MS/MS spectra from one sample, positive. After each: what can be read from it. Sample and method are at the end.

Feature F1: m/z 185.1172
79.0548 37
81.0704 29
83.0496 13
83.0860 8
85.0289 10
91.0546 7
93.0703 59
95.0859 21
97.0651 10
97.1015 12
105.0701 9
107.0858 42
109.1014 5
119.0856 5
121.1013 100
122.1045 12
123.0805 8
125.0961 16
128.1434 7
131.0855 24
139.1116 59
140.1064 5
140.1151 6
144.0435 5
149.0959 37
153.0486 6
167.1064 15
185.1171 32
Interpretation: Composition C10H17O3+; not identified further. It comes off at 2.2 min.
Peak formulas, by exact mass: m/z 79.0548 C6H7+ | m/z 81.0704 C6H9+ | m/z 83.0496 C5H7O+ | m/z 83.0860 C6H11+ | m/z 85.0289 C4H5O2+ | m/z 91.0546 C7H7+ (loss of C3H10O3) | m/z 93.0703 C7H9+ (loss of C3H8O3) | m/z 95.0859 C7H11+ (loss of C3H6O3) | m/z 97.0651 C6H9O+ (loss of C4H8O2) | m/z 97.1015 C7H13+ (loss of C3H4O3) | m/z 105.0701 C8H9+ (loss of C2H8O3) | m/z 107.0858 C8H11+ (loss of C2H6O3) | m/z 109.1014 C8H13+ (loss of C2H4O3) | m/z 119.0856 C9H11+ (loss of CH6O3) | m/z 123.0805 C8H11O+ (loss of C2H6O2) | m/z 131.0855 C10H11+ (loss of 3 H2O) | m/z 139.1116 C9H15O+ (loss of CH2O2) | m/z 149.0959 C10H13O+ (loss of 2 H2O) | m/z 167.1064 C10H15O2+ (loss of H2O) | m/z 185.1171 C10H17O3+ (precursor)

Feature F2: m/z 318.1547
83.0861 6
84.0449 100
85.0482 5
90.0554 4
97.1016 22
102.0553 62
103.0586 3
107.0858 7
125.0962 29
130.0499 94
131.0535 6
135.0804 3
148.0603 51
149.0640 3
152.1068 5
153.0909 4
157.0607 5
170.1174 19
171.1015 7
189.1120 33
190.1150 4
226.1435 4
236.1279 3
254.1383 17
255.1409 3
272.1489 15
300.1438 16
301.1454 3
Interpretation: Likely formula C14H23NO7 ([M+H]+, ion C14H24NO7+). It comes off at 2.3 min.
Peak formulas, by exact mass: m/z 83.0861 C6H11+ | m/z 84.0449 C4H6NO+ | m/z 90.0554 C3H8NO2+ | m/z 97.1016 C7H13+ | m/z 102.0553 C4H8NO2+ | m/z 107.0858 C8H11+ | m/z 130.0499 C5H8NO3+ | m/z 148.0603 C5H10NO4+ | m/z 152.1068 C9H14NO+ | m/z 170.1174 C9H16NO2+ | m/z 171.1015 C9H15O3+ | m/z 189.1120 C9H17O4+ | m/z 254.1383 C13H20NO4+ (loss of CH2O2 + H2O) | m/z 272.1489 C13H22NO5+ (loss of CH2O2) | m/z 300.1438 C14H22NO6+ (loss of H2O)
Possible structures for C14H23NO7 [M+H]+ (probability): O=C(O)CCCCCCCC(=O)NC(CCC(=O)O)C(=O)O (in silico) 22% | something else 78%

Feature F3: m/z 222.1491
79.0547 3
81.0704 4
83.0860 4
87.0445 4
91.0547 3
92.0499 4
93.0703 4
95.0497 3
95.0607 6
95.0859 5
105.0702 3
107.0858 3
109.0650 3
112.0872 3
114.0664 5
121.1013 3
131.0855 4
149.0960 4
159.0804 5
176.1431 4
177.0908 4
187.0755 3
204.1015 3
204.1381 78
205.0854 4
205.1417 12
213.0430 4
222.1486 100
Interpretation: Composition C13H20NO2+; not identified further. It comes off at 2.3 min.
Peak formulas, by exact mass: m/z 79.0547 C6H7+ | m/z 81.0704 C6H9+ | m/z 83.0860 C6H11+ | m/z 87.0445 C4H7O2+ | m/z 91.0547 C7H7+ | m/z 92.0499 C6H6N+ | m/z 93.0703 C7H9+ | m/z 95.0859 C7H11+ | m/z 105.0702 C8H9+ | m/z 131.0855 C10H11+ (loss of C3H9NO2) | m/z 149.0960 C10H13O+ (loss of C3H7NO) | m/z 159.0804 C11H11O+ (loss of C2H9NO) | m/z 176.1431 C12H18N+ (loss of CH2O2) | m/z 177.0908 C11H13O2+ (loss of C2H7N) | m/z 204.1381 C13H18NO+ (loss of H2O) | m/z 222.1486 C13H20NO2+ (precursor)

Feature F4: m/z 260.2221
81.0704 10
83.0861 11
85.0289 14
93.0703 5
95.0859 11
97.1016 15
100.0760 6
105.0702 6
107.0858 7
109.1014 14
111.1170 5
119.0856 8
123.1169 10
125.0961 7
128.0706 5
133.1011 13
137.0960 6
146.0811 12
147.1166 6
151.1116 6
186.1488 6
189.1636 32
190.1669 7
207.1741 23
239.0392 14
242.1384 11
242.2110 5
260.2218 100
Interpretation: Composition C14H30NO3+; not identified further. It comes off at 2.4 min.
Peak formulas, by exact mass: m/z 81.0704 C6H9+ | m/z 83.0861 C6H11+ | m/z 85.0289 C4H5O2+ | m/z 93.0703 C7H9+ | m/z 95.0859 C7H11+ | m/z 97.1016 C7H13+ | m/z 105.0702 C8H9+ | m/z 107.0858 C8H11+ | m/z 109.1014 C8H13+ | m/z 111.1170 C8H15+ | m/z 119.0856 C9H11+ | m/z 123.1169 C9H15+ | m/z 137.0960 C9H13O+ | m/z 147.1166 C11H15+ | m/z 186.1488 C10H20NO2+ (loss of C4H10O) | m/z 189.1636 C14H21+ (loss of H9NO3) | m/z 207.1741 C14H23O+ (loss of 2 H2O + NH3) | m/z 242.2110 C14H28NO2+ (loss of H2O) | m/z 260.2218 C14H30NO3+ (precursor)

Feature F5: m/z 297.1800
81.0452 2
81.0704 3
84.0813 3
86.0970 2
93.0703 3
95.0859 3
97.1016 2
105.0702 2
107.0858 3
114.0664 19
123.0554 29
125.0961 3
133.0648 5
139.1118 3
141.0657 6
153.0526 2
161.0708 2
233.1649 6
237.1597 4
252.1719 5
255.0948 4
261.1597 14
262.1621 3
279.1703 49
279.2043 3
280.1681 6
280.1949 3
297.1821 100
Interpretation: Composition C15H25N2O4+; not identified further. It comes off at 2.4 min.
Peak formulas, by exact mass: m/z 81.0452 C4H5N2+ | m/z 81.0704 C6H9+ | m/z 84.0813 C5H10N+ | m/z 86.0970 C5H12N+ | m/z 93.0703 C7H9+ | m/z 95.0859 C7H11+ | m/z 97.1016 C7H13+ | m/z 105.0702 C8H9+ | m/z 107.0858 C8H11+ | m/z 123.0554 C6H7N2O+ | m/z 133.0648 C9H9O+ | m/z 139.1118 C9H15O+ | m/z 141.0657 C6H9N2O2+ | m/z 161.0708 C9H9N2O+ | m/z 233.1649 C14H21N2O+ (loss of CH2O2 + H2O) | m/z 237.1597 C13H21N2O2+ (loss of C2H4O2) | m/z 261.1597 C15H21N2O2+ (loss of 2 H2O) | m/z 279.1703 C15H23N2O3+ (loss of H2O) | m/z 297.1821 C15H25N2O4+ (precursor)

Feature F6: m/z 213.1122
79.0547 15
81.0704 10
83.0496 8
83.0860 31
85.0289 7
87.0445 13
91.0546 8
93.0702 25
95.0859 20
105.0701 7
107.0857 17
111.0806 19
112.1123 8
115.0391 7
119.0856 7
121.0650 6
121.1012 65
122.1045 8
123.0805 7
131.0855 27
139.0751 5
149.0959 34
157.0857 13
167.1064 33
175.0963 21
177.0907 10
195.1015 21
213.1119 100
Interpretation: Composition C11H17O4+; not identified further. It comes off at 2.2 min.
Peak formulas, by exact mass: m/z 79.0547 C6H7+ | m/z 81.0704 C6H9+ | m/z 83.0496 C5H7O+ | m/z 83.0860 C6H11+ | m/z 85.0289 C4H5O2+ | m/z 87.0445 C4H7O2+ | m/z 91.0546 C7H7+ | m/z 93.0702 C7H9+ | m/z 95.0859 C7H11+ | m/z 105.0701 C8H9+ | m/z 107.0857 C8H11+ | m/z 111.0806 C7H11O+ | m/z 115.0391 C5H7O3+ (loss of C6H10O) | m/z 119.0856 C9H11+ (loss of C2H6O4) | m/z 121.0650 C8H9O+ (loss of C3H8O3) | m/z 123.0805 C8H11O+ (loss of C3H6O3) | m/z 131.0855 C10H11+ (loss of CH6O4) | m/z 139.0751 C8H11O2+ (loss of C3H6O2) | m/z 149.0959 C10H13O+ (loss of CH2O2 + H2O) | m/z 157.0857 C8H13O3+ (loss of C3H4O) | m/z 167.1064 C10H15O2+ (loss of CH2O2) | m/z 175.0963 C8H15O4+ (loss of C3H2) | m/z 177.0907 C11H13O2+ (loss of 2 H2O) | m/z 195.1015 C11H15O3+ (loss of H2O) | m/z 213.1119 C11H17O4+ (precursor)

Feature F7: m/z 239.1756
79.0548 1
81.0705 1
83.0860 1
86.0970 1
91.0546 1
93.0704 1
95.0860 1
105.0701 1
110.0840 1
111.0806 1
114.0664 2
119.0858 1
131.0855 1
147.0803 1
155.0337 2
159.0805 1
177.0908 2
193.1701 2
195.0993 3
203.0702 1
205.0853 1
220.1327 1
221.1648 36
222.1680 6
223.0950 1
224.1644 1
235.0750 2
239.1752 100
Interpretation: Composition C13H23N2O2+; not identified further. It comes off at 2.3 min.
Peak formulas, by exact mass: m/z 193.1701 C12H21N2+ (loss of CH2O2) | m/z 221.1648 C13H21N2O+ (loss of H2O) | m/z 239.1752 C13H23N2O2+ (precursor)

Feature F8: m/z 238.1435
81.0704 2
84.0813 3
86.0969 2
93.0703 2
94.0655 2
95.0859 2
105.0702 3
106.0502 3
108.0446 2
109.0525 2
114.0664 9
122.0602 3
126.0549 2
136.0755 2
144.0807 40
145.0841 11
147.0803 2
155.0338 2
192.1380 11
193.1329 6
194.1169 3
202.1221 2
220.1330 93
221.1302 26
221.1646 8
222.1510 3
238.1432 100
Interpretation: Likely formula C13H19NO3 ([M+H]+, ion C13H20NO3+). It comes off at 2.2 min.
Peak formulas, by exact mass: m/z 144.0807 C10H10N+ (loss of C3H10O3) | m/z 192.1380 C12H18NO+ (loss of CH2O2) | m/z 220.1330 C13H18NO2+ (loss of H2O) | m/z 238.1432 C13H20NO3+ (precursor)

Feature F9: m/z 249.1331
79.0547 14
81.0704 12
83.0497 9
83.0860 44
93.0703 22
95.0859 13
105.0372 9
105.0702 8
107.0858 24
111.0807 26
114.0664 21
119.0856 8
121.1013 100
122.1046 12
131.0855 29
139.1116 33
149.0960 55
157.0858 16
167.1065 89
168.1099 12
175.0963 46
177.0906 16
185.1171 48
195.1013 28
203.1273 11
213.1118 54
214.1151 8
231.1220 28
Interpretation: Likely formula C11H20O6 ([M+H]+, ion C11H21O6+). It comes off at 2.2 min.
Peak formulas, by exact mass: m/z 79.0547 C6H7+ | m/z 81.0704 C6H9+ | m/z 83.0497 C5H7O+ | m/z 83.0860 C6H11+ | m/z 93.0703 C7H9+ | m/z 95.0859 C7H11+ | m/z 105.0702 C8H9+ | m/z 107.0858 C8H11+ | m/z 111.0807 C7H11O+ | m/z 119.0856 C9H11+ | m/z 131.0855 C10H11+ | m/z 139.1116 C9H15O+ | m/z 149.0960 C10H13O+ | m/z 157.0858 C8H13O3+ (loss of C3H8O3) | m/z 167.1065 C10H15O2+ (loss of CH6O4) | m/z 175.0963 C8H15O4+ (loss of C3H6O2) | m/z 177.0906 C11H13O2+ (loss of H8O4) | m/z 185.1171 C10H17O3+ (loss of CH2O2 + H2O) | m/z 195.1013 C11H15O3+ (loss of 3 H2O) | m/z 203.1273 C10H19O4+ (loss of CH2O2) | m/z 213.1118 C11H17O4+ (loss of 2 H2O)
Possible structures for C11H20O6 [M+H]+ (probability): 2,3-dihydroxyundecanedioic acid, O=C(O)CCCCCCCC(O)C(O)C(=O)O 40% | something else 60%

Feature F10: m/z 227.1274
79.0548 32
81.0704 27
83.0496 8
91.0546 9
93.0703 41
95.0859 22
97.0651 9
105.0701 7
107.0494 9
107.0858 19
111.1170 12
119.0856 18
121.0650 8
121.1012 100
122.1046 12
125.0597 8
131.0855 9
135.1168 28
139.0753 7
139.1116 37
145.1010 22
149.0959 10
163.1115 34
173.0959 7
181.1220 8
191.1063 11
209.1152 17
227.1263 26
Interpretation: Composition C12H19O4+; not identified further. It comes off at 2.4 min.
Peak formulas, by exact mass: m/z 79.0548 C6H7+ | m/z 81.0704 C6H9+ | m/z 83.0496 C5H7O+ | m/z 91.0546 C7H7+ | m/z 93.0703 C7H9+ | m/z 95.0859 C7H11+ | m/z 97.0651 C6H9O+ | m/z 105.0701 C8H9+ | m/z 107.0494 C7H7O+ | m/z 107.0858 C8H11+ | m/z 111.1170 C8H15+ | m/z 119.0856 C9H11+ | m/z 121.0650 C8H9O+ | m/z 125.0597 C7H9O2+ | m/z 131.0855 C10H11+ (loss of C2H8O4) | m/z 139.0753 C8H11O2+ (loss of C4H8O2) | m/z 139.1116 C9H15O+ (loss of C3H4O3) | m/z 145.1010 C11H13+ (loss of CH6O4) | m/z 149.0959 C10H13O+ (loss of C2H6O3) | m/z 163.1115 C11H15O+ (loss of CH2O2 + H2O) | m/z 173.0959 C12H13O+ (loss of 3 H2O) | m/z 181.1220 C11H17O2+ (loss of CH2O2) | m/z 191.1063 C12H15O2+ (loss of 2 H2O) | m/z 227.1263 C12H19O4+ (precursor)

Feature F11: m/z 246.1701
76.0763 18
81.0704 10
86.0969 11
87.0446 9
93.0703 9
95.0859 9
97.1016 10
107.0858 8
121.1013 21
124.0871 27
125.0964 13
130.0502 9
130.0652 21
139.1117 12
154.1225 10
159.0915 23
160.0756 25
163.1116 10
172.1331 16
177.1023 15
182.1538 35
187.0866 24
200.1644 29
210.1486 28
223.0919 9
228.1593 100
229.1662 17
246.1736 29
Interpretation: Composition C12H24NO4+; not identified further. It comes off at 2.3 min.
Peak formulas, by exact mass: m/z 76.0763 C3H10NO+ | m/z 81.0704 C6H9+ | m/z 86.0969 C5H12N+ | m/z 87.0446 C4H7O2+ | m/z 93.0703 C7H9+ | m/z 95.0859 C7H11+ | m/z 97.1016 C7H13+ | m/z 107.0858 C8H11+ | m/z 130.0502 C5H8NO3+ | m/z 130.0652 C9H8N+ | m/z 139.1117 C9H15O+ | m/z 154.1225 C9H16NO+ (loss of C3H8O3) | m/z 163.1116 C11H15O+ (loss of CH9NO3) | m/z 172.1331 C9H18NO2+ (loss of C3H6O2) | m/z 182.1538 C11H20NO+ (loss of CH2O2 + H2O) | m/z 200.1644 C11H22NO2+ (loss of CH2O2) | m/z 210.1486 C12H20NO2+ (loss of 2 H2O) | m/z 228.1593 C12H22NO3+ (loss of H2O)

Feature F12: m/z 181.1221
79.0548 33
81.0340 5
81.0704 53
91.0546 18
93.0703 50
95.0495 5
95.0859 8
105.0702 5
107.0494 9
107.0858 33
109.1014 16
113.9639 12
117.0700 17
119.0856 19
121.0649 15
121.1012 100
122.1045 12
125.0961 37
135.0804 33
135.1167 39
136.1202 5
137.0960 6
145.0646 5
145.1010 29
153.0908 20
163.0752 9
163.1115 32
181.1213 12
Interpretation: Likely formula C11H16O2 ([M+H]+, ion C11H17O2+). It comes off at 2.2 min.
Peak formulas, by exact mass: m/z 79.0548 C6H7+ | m/z 81.0340 C5H5O+ | m/z 81.0704 C6H9+ | m/z 91.0546 C7H7+ (loss of C4H10O2) | m/z 93.0703 C7H9+ (loss of C4H8O2) | m/z 95.0495 C6H7O+ (loss of C5H10O) | m/z 95.0859 C7H11+ (loss of C4H6O2) | m/z 105.0702 C8H9+ (loss of C3H8O2) | m/z 107.0494 C7H7O+ (loss of C4H10O) | m/z 107.0858 C8H11+ (loss of C3H6O2) | m/z 109.1014 C8H13+ (loss of C3H4O2) | m/z 117.0700 C9H9+ (loss of C2H8O2) | m/z 119.0856 C9H11+ (loss of C2H6O2) | m/z 121.0649 C8H9O+ (loss of C3H8O) | m/z 135.0804 C9H11O+ (loss of C2H6O) | m/z 137.0960 C9H13O+ (loss of C2H4O) | m/z 145.1010 C11H13+ (loss of 2 H2O) | m/z 153.0908 C9H13O2+ (loss of C2H4) | m/z 163.1115 C11H15O+ (loss of H2O) | m/z 181.1213 C11H17O2+ (precursor)

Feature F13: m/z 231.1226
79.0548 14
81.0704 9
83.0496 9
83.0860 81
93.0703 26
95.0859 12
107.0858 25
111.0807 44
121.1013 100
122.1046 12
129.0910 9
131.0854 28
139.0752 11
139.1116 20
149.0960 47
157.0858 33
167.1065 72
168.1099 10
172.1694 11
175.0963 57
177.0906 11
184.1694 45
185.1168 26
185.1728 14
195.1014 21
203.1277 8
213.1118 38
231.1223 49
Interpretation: Composition C11H19O5+; not identified further. Co-elutes with F9, which gives this ion as a fragment: possibly formed in the source. It comes off at 2.2 min.
Peak formulas, by exact mass: m/z 79.0548 C6H7+ | m/z 81.0704 C6H9+ | m/z 83.0496 C5H7O+ | m/z 83.0860 C6H11+ | m/z 93.0703 C7H9+ | m/z 95.0859 C7H11+ | m/z 107.0858 C8H11+ | m/z 111.0807 C7H11O+ | m/z 129.0910 C7H13O2+ | m/z 131.0854 C10H11+ | m/z 139.0752 C8H11O2+ (loss of C3H8O3) | m/z 139.1116 C9H15O+ (loss of C2H4O4) | m/z 149.0960 C10H13O+ (loss of CH6O4) | m/z 157.0858 C8H13O3+ (loss of C3H6O2) | m/z 167.1065 C10H15O2+ (loss of CH2O2 + H2O) | m/z 175.0963 C8H15O4+ (loss of C3H4O) | m/z 177.0906 C11H13O2+ (loss of 3 H2O) | m/z 185.1168 C10H17O3+ (loss of CH2O2) | m/z 195.1014 C11H15O3+ (loss of 2 H2O) | m/z 203.1277 C10H19O4+ (loss of CO) | m/z 213.1118 C11H17O4+ (loss of H2O) | m/z 231.1223 C11H19O5+ (precursor)

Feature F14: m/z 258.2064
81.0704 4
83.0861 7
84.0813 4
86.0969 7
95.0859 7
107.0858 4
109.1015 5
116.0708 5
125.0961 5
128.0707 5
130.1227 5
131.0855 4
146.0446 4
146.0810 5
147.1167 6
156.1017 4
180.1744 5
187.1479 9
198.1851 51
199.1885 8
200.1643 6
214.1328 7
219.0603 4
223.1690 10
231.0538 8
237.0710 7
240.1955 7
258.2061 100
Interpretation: Likely formula C14H27NO3 ([M+H]+, ion C14H28NO3+). It comes off at 2.3 min.
Peak formulas, by exact mass: m/z 81.0704 C6H9+ | m/z 83.0861 C6H11+ | m/z 84.0813 C5H10N+ | m/z 86.0969 C5H12N+ | m/z 95.0859 C7H11+ | m/z 107.0858 C8H11+ | m/z 109.1015 C8H13+ | m/z 116.0708 C5H10NO2+ | m/z 128.0707 C6H10NO2+ | m/z 130.1227 C7H16NO+ | m/z 131.0855 C10H11+ | m/z 146.0810 C6H12NO3+ | m/z 147.1167 C11H15+ | m/z 156.1017 C8H14NO2+ | m/z 180.1744 C12H22N+ (loss of C2H6O3) | m/z 187.1479 C14H19+ (loss of H9NO3) | m/z 198.1851 C12H24NO+ (loss of C2H4O2) | m/z 200.1643 C11H22NO2+ (loss of C3H6O) | m/z 223.1690 C14H23O2+ (loss of H2O + NH3) | m/z 240.1955 C14H26NO2+ (loss of H2O) | m/z 258.2061 C14H28NO3+ (precursor)
Possible structures for C14H27NO3 [M+H]+ (probability): 12-acetamidododecanoic acid, CC(=O)NCCCCCCCCCCCC(=O)O 21% | something else 79%

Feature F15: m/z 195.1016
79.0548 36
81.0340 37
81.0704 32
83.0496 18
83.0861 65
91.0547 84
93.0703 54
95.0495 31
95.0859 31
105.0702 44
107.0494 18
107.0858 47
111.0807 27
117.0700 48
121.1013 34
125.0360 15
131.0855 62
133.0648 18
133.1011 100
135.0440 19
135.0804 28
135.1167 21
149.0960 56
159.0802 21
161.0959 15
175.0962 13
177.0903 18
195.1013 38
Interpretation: Composition C11H15O3+; not identified further. May be an in-source fragment of F9. It comes off at 2.3 min.
Peak formulas, by exact mass: m/z 79.0548 C6H7+ | m/z 81.0340 C5H5O+ | m/z 81.0704 C6H9+ | m/z 83.0496 C5H7O+ | m/z 83.0861 C6H11+ | m/z 91.0547 C7H7+ | m/z 93.0703 C7H9+ | m/z 95.0495 C6H7O+ | m/z 95.0859 C7H11+ | m/z 105.0702 C8H9+ (loss of C3H6O3) | m/z 107.0494 C7H7O+ (loss of C4H8O2) | m/z 107.0858 C8H11+ (loss of C3H4O3) | m/z 111.0807 C7H11O+ (loss of C4H4O2) | m/z 117.0700 C9H9+ (loss of C2H6O3) | m/z 131.0855 C10H11+ (loss of CH2O2 + H2O) | m/z 133.0648 C9H9O+ (loss of C2H6O2) | m/z 135.0440 C8H7O2+ (loss of C3H8O) | m/z 135.0804 C9H11O+ (loss of C2H4O2) | m/z 149.0960 C10H13O+ (loss of CH2O2) | m/z 159.0802 C11H11O+ (loss of 2 H2O) | m/z 195.1013 C11H15O3+ (precursor)

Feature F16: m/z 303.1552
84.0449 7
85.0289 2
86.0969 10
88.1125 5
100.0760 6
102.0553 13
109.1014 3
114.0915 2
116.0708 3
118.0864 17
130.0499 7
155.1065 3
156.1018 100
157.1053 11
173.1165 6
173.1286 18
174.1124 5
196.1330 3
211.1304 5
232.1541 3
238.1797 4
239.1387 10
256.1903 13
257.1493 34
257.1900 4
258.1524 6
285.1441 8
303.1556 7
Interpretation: Likely formula C13H22N2O6 ([M+H]+, ion C13H23N2O6+). Class: Carboxylic acids and derivatives. It comes off at 2.3 min.
Peak formulas, by exact mass: m/z 84.0449 C4H6NO+ | m/z 86.0969 C5H12N+ | m/z 88.1125 C5H14N+ | m/z 100.0760 C5H10NO+ | m/z 102.0553 C4H8NO2+ | m/z 118.0864 C5H12NO2+ | m/z 130.0499 C5H8NO3+ | m/z 156.1018 C8H14NO2+ | m/z 173.1286 C8H17N2O2+ | m/z 174.1124 C8H16NO3+ | m/z 239.1387 C12H19N2O3+ (loss of CH2O2 + H2O) | m/z 257.1493 C12H21N2O4+ (loss of CH2O2) | m/z 285.1441 C13H21N2O5+ (loss of H2O) | m/z 303.1556 C13H23N2O6+ (precursor)

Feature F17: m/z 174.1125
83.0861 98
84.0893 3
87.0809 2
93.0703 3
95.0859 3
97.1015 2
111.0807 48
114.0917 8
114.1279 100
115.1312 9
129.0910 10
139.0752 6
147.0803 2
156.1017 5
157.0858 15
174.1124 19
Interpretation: Composition C8H16NO3+; not identified further. It comes off at 2.3 min.
Peak formulas, by exact mass: m/z 83.0861 C6H11+ (loss of C2H5NO3) | m/z 111.0807 C7H11O+ (loss of CH5NO2) | m/z 129.0910 C7H13O2+ (loss of CH3NO) | m/z 139.0752 C8H11O2+ (loss of H2O + NH3) | m/z 156.1017 C8H14NO2+ (loss of H2O) | m/z 157.0858 C8H13O3+ (loss of NH3) | m/z 174.1124 C8H16NO3+ (precursor)

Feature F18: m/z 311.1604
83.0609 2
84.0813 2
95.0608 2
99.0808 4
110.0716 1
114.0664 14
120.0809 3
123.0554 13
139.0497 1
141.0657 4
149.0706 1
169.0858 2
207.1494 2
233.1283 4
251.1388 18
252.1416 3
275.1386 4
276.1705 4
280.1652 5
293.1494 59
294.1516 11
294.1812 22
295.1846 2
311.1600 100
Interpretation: Composition C15H23N2O5+; not identified further. It comes off at 2.4 min.
Peak formulas, by exact mass: m/z 99.0808 C6H11O+ | m/z 120.0809 C8H10N+ | m/z 123.0554 C6H7N2O+ | m/z 141.0657 C6H9N2O2+ | m/z 233.1283 C13H17N2O2+ (loss of C2H6O3) | m/z 251.1388 C13H19N2O3+ (loss of C2H4O2) | m/z 275.1386 C15H19N2O3+ (loss of 2 H2O) | m/z 293.1494 C15H21N2O4+ (loss of H2O) | m/z 311.1600 C15H23N2O5+ (precursor)

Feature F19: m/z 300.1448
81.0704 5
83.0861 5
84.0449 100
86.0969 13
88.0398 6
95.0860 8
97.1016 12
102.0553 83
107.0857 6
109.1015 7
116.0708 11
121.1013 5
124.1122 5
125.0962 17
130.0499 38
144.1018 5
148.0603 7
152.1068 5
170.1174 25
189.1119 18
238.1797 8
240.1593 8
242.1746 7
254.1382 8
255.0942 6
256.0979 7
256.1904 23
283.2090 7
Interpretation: Composition C14H22NO6+; not identified further. It comes off at 2.3 min.
Peak formulas, by exact mass: m/z 81.0704 C6H9+ | m/z 83.0861 C6H11+ | m/z 84.0449 C4H6NO+ | m/z 86.0969 C5H12N+ | m/z 88.0398 C3H6NO2+ | m/z 95.0860 C7H11+ | m/z 97.1016 C7H13+ | m/z 102.0553 C4H8NO2+ | m/z 107.0857 C8H11+ | m/z 109.1015 C8H13+ | m/z 116.0708 C5H10NO2+ | m/z 124.1122 C8H14N+ | m/z 130.0499 C5H8NO3+ | m/z 144.1018 C7H14NO2+ | m/z 148.0603 C5H10NO4+ | m/z 152.1068 C9H14NO+ | m/z 170.1174 C9H16NO2+ | m/z 189.1119 C9H17O4+ | m/z 254.1382 C13H20NO4+ (loss of CH2O2)

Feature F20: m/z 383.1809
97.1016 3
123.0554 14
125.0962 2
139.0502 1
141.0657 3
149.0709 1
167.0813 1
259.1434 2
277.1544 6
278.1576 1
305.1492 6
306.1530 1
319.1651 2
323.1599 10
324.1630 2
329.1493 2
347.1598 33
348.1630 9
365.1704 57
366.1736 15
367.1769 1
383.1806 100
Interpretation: Likely formula C18H26N2O7 ([M+H]+, ion C18H27N2O7+). It comes off at 2.3 min.
Peak formulas, by exact mass: m/z 97.1016 C7H13+ | m/z 123.0554 C6H7N2O+ | m/z 141.0657 C6H9N2O2+ | m/z 277.1544 C15H21N2O3+ | m/z 305.1492 C16H21N2O4+ (loss of C2H6O3) | m/z 323.1599 C16H23N2O5+ (loss of C2H4O2) | m/z 329.1493 C18H21N2O4+ (loss of 3 H2O) | m/z 347.1598 C18H23N2O5+ (loss of 2 H2O) | m/z 365.1704 C18H25N2O6+ (loss of H2O) | m/z 383.1806 C18H27N2O7+ (precursor)

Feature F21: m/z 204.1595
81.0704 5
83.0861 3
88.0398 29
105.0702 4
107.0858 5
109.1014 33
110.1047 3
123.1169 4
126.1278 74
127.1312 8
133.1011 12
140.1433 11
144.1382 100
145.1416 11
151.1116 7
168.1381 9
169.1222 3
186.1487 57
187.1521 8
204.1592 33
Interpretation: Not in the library, but it fragments like 2-amino-3-hydroxynonanoic acid (CCCCCCC(O)C(N)C(=O)O) offset by +14.0157 = +CH2. So [M+H]+ of C10H21NO3. The formula is firmer than the structure. It comes off at 2.3 min.
Peak formulas, by exact mass: m/z 81.0704 C6H9+ | m/z 83.0861 C6H11+ | m/z 88.0398 C3H6NO2+ | m/z 107.0858 C8H11+ (loss of C2H11NO3) | m/z 109.1014 C8H13+ (loss of C2H9NO3) | m/z 123.1169 C9H15+ (loss of CH7NO3) | m/z 126.1278 C8H16N+ (loss of C2H6O3) | m/z 140.1433 C9H18N+ (loss of CH2O2 + H2O) | m/z 144.1382 C8H18NO+ (loss of C2H4O2) | m/z 151.1116 C10H15O+ (loss of 2 H2O + NH3) | m/z 168.1381 C10H18NO+ (loss of 2 H2O) | m/z 169.1222 C10H17O2+ (loss of H2O + NH3) | m/z 186.1487 C10H20NO2+ (loss of H2O) | m/z 204.1592 C10H22NO3+ (precursor)

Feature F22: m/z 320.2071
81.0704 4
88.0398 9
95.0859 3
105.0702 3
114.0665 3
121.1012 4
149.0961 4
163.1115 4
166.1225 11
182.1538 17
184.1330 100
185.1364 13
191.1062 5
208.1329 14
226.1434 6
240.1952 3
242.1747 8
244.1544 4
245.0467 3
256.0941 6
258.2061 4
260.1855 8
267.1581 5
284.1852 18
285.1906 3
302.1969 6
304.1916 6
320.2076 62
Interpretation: Likely formula C15H29NO6 ([M+H]+, ion C15H30NO6+). It comes off at 2.2 min.
Peak formulas, by exact mass: m/z 88.0398 C3H6NO2+ | m/z 163.1115 C11H15O+ | m/z 166.1225 C10H16NO+ | m/z 182.1538 C11H20NO+ | m/z 184.1330 C10H18NO2+ | m/z 191.1062 C12H15O2+ | m/z 208.1329 C12H18NO2+ | m/z 226.1434 C12H20NO3+ (loss of C3H10O3) | m/z 242.1747 C13H24NO3+ (loss of C2H6O3) | m/z 260.1855 C13H26NO4+ (loss of C2H4O2) | m/z 284.1852 C15H26NO4+ (loss of 2 H2O) | m/z 302.1969 C15H28NO5+ (loss of H2O) | m/z 320.2076 C15H30NO6+ (precursor)

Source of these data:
Species named by the depositors: Homo sapiens
MS platform: Q Exactive
Preparation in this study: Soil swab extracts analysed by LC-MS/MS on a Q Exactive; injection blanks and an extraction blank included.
This injection: treatment: corpse decomposition; material: soil beneath corpse left hip; time: 18 days since placement; health: post rupture; setting: pine forest
Study: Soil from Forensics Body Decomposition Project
Tags: Corpse, Swab, Decomposition
Repository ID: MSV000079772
